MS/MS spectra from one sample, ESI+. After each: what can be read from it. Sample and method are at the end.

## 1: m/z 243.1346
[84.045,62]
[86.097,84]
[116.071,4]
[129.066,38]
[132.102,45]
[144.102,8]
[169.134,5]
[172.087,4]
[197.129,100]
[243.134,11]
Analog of Pyroglutamylvaline (CC(C)C(NC(=O)C1CCC(=O)N1)C(=O)O); mass difference +14.0157, +CH2. Formula C11H18N2O4, [M+H]+. Reads as one more CH2 (methylated form or homolog). The formula is firmer than the structure. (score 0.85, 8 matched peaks). Observed at 3.1 min.

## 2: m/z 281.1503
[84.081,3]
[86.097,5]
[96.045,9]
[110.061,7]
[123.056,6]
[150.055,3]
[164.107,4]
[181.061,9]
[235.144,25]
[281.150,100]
Peaks explained: 235.144 C13H19N2O2+, 96.045 C5H6NO+. C14H21N2O4+ fits the precursor and fragments; [M+H]+ of C14H20N2O4. Structure not assigned. Observed at 3.1 min.

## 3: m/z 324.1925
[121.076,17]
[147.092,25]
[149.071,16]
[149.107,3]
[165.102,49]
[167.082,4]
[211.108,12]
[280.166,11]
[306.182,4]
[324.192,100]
C16H26N3O4+; most likely C16H25N3O4 as [M+H]+. No structure assigned. Likely class: Carboxylic acids and derivatives. Confidence 0.80. Observed at 3.1 min.

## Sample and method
Source: Mus musculus
Acquired on: Q Exactive
Preparation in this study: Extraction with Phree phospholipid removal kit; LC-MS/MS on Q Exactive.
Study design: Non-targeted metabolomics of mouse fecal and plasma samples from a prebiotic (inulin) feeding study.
Sample metadata: treatment: inulin prebiotic; extract: Phree phospholipid removal kit; material: feces
Data set: Plasma and Fecal Samples
